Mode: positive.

MsmsSpectrum(title=1, precursor_mz=166.0972, charge="1+", mz=[42.034, 82.051, 96.067, 103.053, 106.066, 122.095, 123.079, 124.086, 124.129, 148.086, 166.094], i=[0.33, 0.24, 0.07, 0.14, 0.28, 0.15, 1.00, 0.92, 0.03, 0.29, 0.20], ann=["C2H4N+", "", "", "", "C7H8N+", "", "", "C6H10N3+", "", "C8H10N3+", ""])
ID: Ion C8H12N3O+, likely [M+H]+ of C8H11N3O; structure open. (p = 0.90). RT 6709 s.
Chance of each structure for C8H11N3O [M+H]+: 1-(2-amino-6-methylpyrimidin-4-yl)propan-2-one, CC(=O)Cc1cc(C)nc(N)n1: 0.24; N-(2,4-diaminophenyl)acetamide, CC(=O)Nc1ccc(N)cc1N: 0.10; other: 0.66

MsmsSpectrum(title=2, precursor_mz=166.0972, charge="1+", mz=[67.026, 83.060, 107.058, 123.076, 124.088, 138.065, 149.071, 166.098], i=[0.05, 0.23, 0.34, 0.09, 1.00, 0.07, 0.08, 0.11], ann=["", "C4H7N2+", "", "", "C6H10N3+", "C6H8N3O+", "C8H9N2O+", "precursor"])
ID: Ion C8H12N3O+, likely [M+H]+ of C8H11N3O; structure open. (p = 0.92). RT 6869 s.
Chance of each structure for C8H11N3O [M+H]+: N-(2,5-dimethylpyrimidin-4-yl)acetamide, CC(=O)Nc1nc(C)ncc1C (in silico): 0.07; CC(=O)Nc1cnc(C)nc1C (in silico): 0.04; other: 0.89

MsmsSpectrum(title=3, precursor_mz=159.0769, charge="1+", mz=[46.029, 56.050, 69.044, 72.045, 85.964, 86.059, 91.053, 102.056, 103.052, 116.069, 130.049, 131.084], i=[0.10, 1.00, 0.04, 0.09, 0.06, 0.09, 0.05, 0.14, 0.06, 0.07, 0.17, 0.11], ann=["CH4NO+", "C3H6N+", "C3H5N2+", "C3H6NO+", "", "", "", "C4H8NO2+", "", "", "C5H8NO3+", ""])
ID: Ion C6H11N2O3+, likely [M+H]+ of C6H10N2O3; structure open. (p = 0.94). RT 3533 s.

MsmsSpectrum(title=4, precursor_mz=394.3521, charge="1+", mz=[59.059, 89.060, 113.095, 151.096, 177.111, 195.122, 196.123, 236.211, 270.184, 307.158, 307.190], i=[0.23, 1.00, 0.13, 0.04, 0.16, 0.86, 0.05, 0.09, 0.16, 0.06, 0.24], ann=["", "", "C7H13O+", "C6H15O4+", "", "C8H19O5+", "", "", "", "", ""])
ID: Ion C21H48NO5+, likely [M+NH4]+ of C21H44O5; structure open. (p = 0.91). RT 2965 s.
Chance of each structure for C21H44O5 [M+NH4]+: 2-[2-[2-(2-tridecoxyethoxy)ethoxy]ethoxy]ethanol, CCCCCCCCCCCCCOCCOCCOCCOCCO: 0.08; 2-[2-[2-(2-tridecan-7-yloxyethoxy)ethoxy]ethoxy]ethanol, CCCCCCC(CCCCCC)OCCOCCOCCOCCO: 0.06; CCCCCCCCCCCC(C)OCCOCCOCCOCCO (in silico): 0.04; other: 0.82

MsmsSpectrum(title=5, precursor_mz=98.0599, charge="1+", mz=[41.038, 42.034, 43.017, 53.037, 53.071, 56.051, 68.049, 69.034, 70.066, 98.059], i=[0.29, 0.30, 0.17, 0.29, 0.04, 0.05, 0.13, 0.34, 1.00, 0.45], ann=["C3H5+", "C2H4N+", "C2H3O+", "C4H5+", "", "", "C4H6N+", "C4H5O+", "C4H8N+", "precursor"])
ID: Ion formula C5H8NO+; adduct and structure open. (p = 0.97). RT 2899 s.

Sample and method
Organism: Homo sapiens
Instrument: 6545 Q-TOF LC/MS
Dose: 10 uL injection
Title: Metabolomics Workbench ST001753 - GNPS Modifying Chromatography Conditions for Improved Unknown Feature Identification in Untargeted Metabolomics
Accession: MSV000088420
